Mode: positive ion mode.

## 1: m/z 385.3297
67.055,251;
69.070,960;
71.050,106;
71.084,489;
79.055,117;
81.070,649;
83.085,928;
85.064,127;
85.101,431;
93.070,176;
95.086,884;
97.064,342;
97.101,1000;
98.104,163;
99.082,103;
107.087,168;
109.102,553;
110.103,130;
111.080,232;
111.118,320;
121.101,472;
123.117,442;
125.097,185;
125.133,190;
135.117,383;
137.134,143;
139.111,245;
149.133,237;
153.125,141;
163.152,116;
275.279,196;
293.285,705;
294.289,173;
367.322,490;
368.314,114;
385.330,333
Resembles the [M+H]+ spectrum of MG 18:1 (m/z 357.2999); the precursor differs by +C2H4. So [M+H]+ of C23H44O4. Likely change: C2H4 more (chain two carbons longer, or two methyls). Treat the relationship as a lead only. Retention 1072 s.
Peak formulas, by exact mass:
385.330 C23H45O4+ precursor
367.322 C23H43O3+ (loss of H2O)
293.285 C20H37O+ (loss of C3H8O3)
149.133 C11H17+
139.111 C9H15O+
137.134 C10H17+
135.117 C10H15+
125.133 C9H17+
125.097 C8H13O+
123.117 C9H15+
121.101 C9H13+
111.118 C8H15+
111.080 C7H11O+
109.102 C8H13+
107.087 C8H11+
99.082 C6H11O+
97.101 C7H13+
97.064 C6H9O+
95.086 C7H11+
93.070 C7H9+
85.101 C6H13+
85.064 C5H9O+
83.085 C6H11+
81.070 C6H9+
79.055 C6H7+
71.084 C5H11+
71.050 C4H7O+
69.070 C5H9+
67.055 C5H7+

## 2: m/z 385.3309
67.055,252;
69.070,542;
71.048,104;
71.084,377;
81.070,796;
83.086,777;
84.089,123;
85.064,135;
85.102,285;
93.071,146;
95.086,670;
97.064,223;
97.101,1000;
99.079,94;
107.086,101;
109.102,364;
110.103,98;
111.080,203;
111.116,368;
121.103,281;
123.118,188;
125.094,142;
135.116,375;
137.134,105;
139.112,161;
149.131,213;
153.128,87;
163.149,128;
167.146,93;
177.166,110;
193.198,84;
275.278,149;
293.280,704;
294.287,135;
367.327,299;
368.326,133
Level 3: related to MG 18:1, with +C2H4 (+28.0313 Da). Likely C23H44O4, observed as [M+H]+. Reads as C2H4 more (chain two carbons longer, or two methyls). Retention 1072 s.
Peak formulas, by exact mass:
177.166 C13H21+
163.149 C12H19+
153.128 C10H17O+
139.112 C9H15O+
137.134 C10H17+
135.116 C10H15+
125.094 C8H13O+
123.118 C9H15+
121.103 C9H13+
111.116 C8H15+
111.080 C7H11O+
109.102 C8H13+
107.086 C8H11+
99.079 C6H11O+
97.101 C7H13+
97.064 C6H9O+
95.086 C7H11+
93.071 C7H9+
85.102 C6H13+
85.064 C5H9O+
83.086 C6H11+
81.070 C6H9+
71.084 C5H11+
71.048 C4H7O+
69.070 C5H9+
67.055 C5H7+

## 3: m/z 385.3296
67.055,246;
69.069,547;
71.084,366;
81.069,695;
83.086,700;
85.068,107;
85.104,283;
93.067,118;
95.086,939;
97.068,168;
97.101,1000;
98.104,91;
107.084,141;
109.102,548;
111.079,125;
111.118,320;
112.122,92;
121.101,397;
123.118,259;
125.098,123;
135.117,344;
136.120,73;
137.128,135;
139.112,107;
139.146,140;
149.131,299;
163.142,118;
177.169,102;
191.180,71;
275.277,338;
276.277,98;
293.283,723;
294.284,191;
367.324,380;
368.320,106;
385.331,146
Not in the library, but it fragments like MG 18:1 offset by +28.0313 = +C2H4. Formula C23H44O4, [M+H]+. Suggests C2H4 more (chain two carbons longer, or two methyls). The link is tentative. Retention 1084 s.
Peak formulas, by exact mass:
385.331 C23H45O4+ precursor
367.324 C23H43O3+ (loss of H2O)
293.283 C20H37O+ (loss of C3H8O3)
275.277 C20H35+ (loss of C3H10O4)
191.180 C14H23+ (loss of C9H22O4)
149.131 C11H17+
139.112 C9H15O+
135.117 C10H15+
125.098 C8H13O+
123.118 C9H15+
121.101 C9H13+
111.118 C8H15+
111.079 C7H11O+
109.102 C8H13+
107.084 C8H11+
97.101 C7H13+
95.086 C7H11+
83.086 C6H11+
81.069 C6H9+
71.084 C5H11+
69.069 C5H9+
67.055 C5H7+

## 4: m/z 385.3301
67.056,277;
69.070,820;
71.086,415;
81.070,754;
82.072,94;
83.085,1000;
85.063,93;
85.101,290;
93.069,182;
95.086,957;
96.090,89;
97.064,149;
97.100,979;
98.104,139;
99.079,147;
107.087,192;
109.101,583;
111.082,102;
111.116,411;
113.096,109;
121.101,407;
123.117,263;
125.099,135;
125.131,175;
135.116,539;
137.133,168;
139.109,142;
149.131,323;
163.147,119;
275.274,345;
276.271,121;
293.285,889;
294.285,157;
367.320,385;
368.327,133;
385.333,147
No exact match. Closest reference: MG 18:1 ([M+H]+ 357.2999), shifted by +28.0313 (+C2H4). Likely C23H44O4, observed as [M+H]+. Probably C2H4 more (chain two carbons longer, or two methyls); the site is not known. The scaffold is a hypothesis. Retention 1085 s.
Peak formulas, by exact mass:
385.333 C23H45O4+ precursor
367.320 C23H43O3+ (loss of H2O)
293.285 C20H37O+ (loss of C3H8O3)
275.274 C20H35+ (loss of C3H10O4)
163.147 C12H19+
149.131 C11H17+
137.133 C10H17+
135.116 C10H15+
123.117 C9H15+
121.101 C9H13+
113.096 C7H13O+
111.116 C8H15+
111.082 C7H11O+
109.101 C8H13+
107.087 C8H11+
99.079 C6H11O+
97.100 C7H13+
97.064 C6H9O+
95.086 C7H11+
93.069 C7H9+
85.101 C6H13+
83.085 C6H11+
81.070 C6H9+
71.086 C5H11+
69.070 C5H9+
67.056 C5H7+

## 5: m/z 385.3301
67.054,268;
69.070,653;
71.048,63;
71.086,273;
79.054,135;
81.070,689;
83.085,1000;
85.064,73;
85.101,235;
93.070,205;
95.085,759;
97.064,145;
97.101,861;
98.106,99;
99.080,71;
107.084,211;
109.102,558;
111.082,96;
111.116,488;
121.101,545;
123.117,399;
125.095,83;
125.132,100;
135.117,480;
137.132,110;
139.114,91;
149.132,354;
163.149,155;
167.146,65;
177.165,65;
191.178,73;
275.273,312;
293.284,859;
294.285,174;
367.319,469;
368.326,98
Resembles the [M+H]+ spectrum of MG 18:1 (m/z 357.2999); the precursor differs by +C2H4. Formula C23H44O4, [M+H]+. Probably C2H4 more (chain two carbons longer, or two methyls); the site is not known. Retention 1086 s.
Peak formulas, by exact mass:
367.319 C23H43O3+ (loss of H2O)
293.284 C20H37O+ (loss of C3H8O3)
275.273 C20H35+ (loss of C3H10O4)
191.178 C14H23+ (loss of C9H22O4)
177.165 C13H21+
163.149 C12H19+
149.132 C11H17+
139.114 C9H15O+
137.132 C10H17+
135.117 C10H15+
125.132 C9H17+
125.095 C8H13O+
123.117 C9H15+
121.101 C9H13+
111.116 C8H15+
111.082 C7H11O+
109.102 C8H13+
107.084 C8H11+
99.080 C6H11O+
97.101 C7H13+
97.064 C6H9O+
95.085 C7H11+
93.070 C7H9+
85.101 C6H13+
85.064 C5H9O+
83.085 C6H11+
81.070 C6H9+
79.054 C6H7+
71.086 C5H11+
71.048 C4H7O+
69.070 C5H9+
67.054 C5H7+

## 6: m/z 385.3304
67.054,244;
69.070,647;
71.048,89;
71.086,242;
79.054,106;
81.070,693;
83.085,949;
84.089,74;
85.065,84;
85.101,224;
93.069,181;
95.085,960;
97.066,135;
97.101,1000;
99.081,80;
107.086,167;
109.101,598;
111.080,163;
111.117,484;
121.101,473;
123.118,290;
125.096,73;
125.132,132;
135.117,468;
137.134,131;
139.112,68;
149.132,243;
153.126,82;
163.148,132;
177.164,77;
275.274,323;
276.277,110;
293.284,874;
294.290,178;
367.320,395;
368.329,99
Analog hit: MG 18:1 | [M+H]+ | delta +28.0313 | +C2H4. Formula C23H44O4, [M+H]+. Reads as C2H4 more (chain two carbons longer, or two methyls). Retention 1086 s.
Peak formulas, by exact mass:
367.320 C23H43O3+ (loss of H2O)
293.284 C20H37O+ (loss of C3H8O3)
275.274 C20H35+ (loss of C3H10O4)
177.164 C13H21+
163.148 C12H19+
153.126 C10H17O+
149.132 C11H17+
139.112 C9H15O+
137.134 C10H17+
135.117 C10H15+
125.132 C9H17+
125.096 C8H13O+
123.118 C9H15+
121.101 C9H13+
111.117 C8H15+
111.080 C7H11O+
109.101 C8H13+
107.086 C8H11+
99.081 C6H11O+
97.101 C7H13+
97.066 C6H9O+
95.085 C7H11+
93.069 C7H9+
85.101 C6H13+
85.065 C5H9O+
83.085 C6H11+
81.070 C6H9+
79.054 C6H7+
71.086 C5H11+
71.048 C4H7O+
69.070 C5H9+
67.054 C5H7+

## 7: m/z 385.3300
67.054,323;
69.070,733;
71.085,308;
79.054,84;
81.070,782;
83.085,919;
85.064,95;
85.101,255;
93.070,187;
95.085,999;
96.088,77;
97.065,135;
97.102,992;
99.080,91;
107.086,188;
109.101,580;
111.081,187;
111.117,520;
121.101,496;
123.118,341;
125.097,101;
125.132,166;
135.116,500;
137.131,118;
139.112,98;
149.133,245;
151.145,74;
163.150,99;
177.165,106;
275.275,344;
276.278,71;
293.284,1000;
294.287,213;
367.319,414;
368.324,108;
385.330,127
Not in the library, but it fragments like MG 18:1 offset by +28.0313 = +C2H4. Formula C23H44O4, [M+H]+. Most simply C2H4 more (chain two carbons longer, or two methyls), position undetermined. Retention 1091 s.
Peak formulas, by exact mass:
385.330 C23H45O4+ precursor
367.319 C23H43O3+ (loss of H2O)
293.284 C20H37O+ (loss of C3H8O3)
275.275 C20H35+ (loss of C3H10O4)
177.165 C13H21+
163.150 C12H19+
149.133 C11H17+
139.112 C9H15O+
137.131 C10H17+
135.116 C10H15+
125.132 C9H17+
125.097 C8H13O+
123.118 C9H15+
121.101 C9H13+
111.117 C8H15+
111.081 C7H11O+
109.101 C8H13+
107.086 C8H11+
99.080 C6H11O+
97.102 C7H13+
97.065 C6H9O+
95.085 C7H11+
93.070 C7H9+
85.101 C6H13+
85.064 C5H9O+
83.085 C6H11+
81.070 C6H9+
79.054 C6H7+
71.085 C5H11+
69.070 C5H9+
67.054 C5H7+

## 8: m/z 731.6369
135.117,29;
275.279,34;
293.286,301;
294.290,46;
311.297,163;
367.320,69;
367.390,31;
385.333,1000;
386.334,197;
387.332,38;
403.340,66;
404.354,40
Unassigned. Retention 1170 s.

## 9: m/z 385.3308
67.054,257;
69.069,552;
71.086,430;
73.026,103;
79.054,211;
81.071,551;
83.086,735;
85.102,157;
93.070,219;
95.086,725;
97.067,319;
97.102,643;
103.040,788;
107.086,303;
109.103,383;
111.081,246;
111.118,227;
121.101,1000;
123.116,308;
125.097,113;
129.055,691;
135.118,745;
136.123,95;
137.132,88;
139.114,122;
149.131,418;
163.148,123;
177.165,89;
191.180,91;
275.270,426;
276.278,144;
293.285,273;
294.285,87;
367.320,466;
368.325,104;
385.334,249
Ion formula C23H45O4+; adduct and structure open. Retention 1170 s.
Peak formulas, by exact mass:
385.334 C23H45O4+ precursor
367.320 C23H43O3+ (loss of H2O)
293.285 C20H37O+ (loss of C3H8O3)
191.180 C14H23+ (loss of C9H22O4)
177.165 C13H21+
163.148 C12H19+
149.131 C11H17+
137.132 C10H17+
135.118 C10H15+
129.055 C6H9O3+
125.097 C8H13O+
123.116 C9H15+
121.101 C9H13+
111.118 C8H15+
111.081 C7H11O+
109.103 C8H13+
107.086 C8H11+
103.040 C4H7O3+
97.102 C7H13+
95.086 C7H11+
93.070 C7H9+
85.102 C6H13+
83.086 C6H11+
81.071 C6H9+
79.054 C6H7+
71.086 C5H11+
69.069 C5H9+
67.054 C5H7+

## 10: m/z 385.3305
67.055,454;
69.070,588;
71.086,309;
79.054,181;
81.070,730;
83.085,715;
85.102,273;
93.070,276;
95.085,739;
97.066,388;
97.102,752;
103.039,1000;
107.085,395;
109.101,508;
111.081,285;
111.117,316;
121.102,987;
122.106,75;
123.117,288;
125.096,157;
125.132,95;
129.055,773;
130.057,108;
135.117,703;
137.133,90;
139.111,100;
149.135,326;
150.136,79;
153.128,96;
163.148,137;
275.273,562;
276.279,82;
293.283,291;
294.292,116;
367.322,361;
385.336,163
Ion formula C23H45O4+; adduct and structure open. Retention 1172 s.
Peak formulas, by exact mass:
385.336 C23H45O4+ precursor
367.322 C23H43O3+ (loss of H2O)
293.283 C20H37O+ (loss of C3H8O3)
275.273 C20H35+ (loss of C3H10O4)
163.148 C12H19+
153.128 C10H17O+
149.135 C11H17+
139.111 C9H15O+
137.133 C10H17+
135.117 C10H15+
129.055 C6H9O3+
125.132 C9H17+
125.096 C8H13O+
123.117 C9H15+
121.102 C9H13+
111.117 C8H15+
111.081 C7H11O+
109.101 C8H13+
107.085 C8H11+
103.039 C4H7O3+
97.102 C7H13+
97.066 C6H9O+
95.085 C7H11+
93.070 C7H9+
85.102 C6H13+
83.085 C6H11+
81.070 C6H9+
79.054 C6H7+
71.086 C5H11+
69.070 C5H9+
67.055 C5H7+

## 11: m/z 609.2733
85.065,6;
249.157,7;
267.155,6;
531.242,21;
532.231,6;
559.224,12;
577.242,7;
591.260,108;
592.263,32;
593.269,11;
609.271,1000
C28H34FN10O5+ fits the precursor and fragments; [M+H]+ of C28H33FN10O5. Structure not assigned. Retention 1243 s.
Peak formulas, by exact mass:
609.271 C28H34FN10O5+ precursor
591.260 C28H32FN10O4+ (loss of H2O)
577.242 C27H30FN10O4+ (loss of CH4O)
532.231 C27H30N7O5+ (loss of CH4FN3)
85.065 C5H9O+

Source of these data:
Source: Myoporum bateae
Mass spectrometer: micrOTOF-Q II
Preparation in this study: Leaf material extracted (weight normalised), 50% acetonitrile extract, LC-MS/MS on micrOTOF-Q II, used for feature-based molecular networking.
Phylogenetic clade: ag
Material: leaf extract
Setting: southeastern temperate
Data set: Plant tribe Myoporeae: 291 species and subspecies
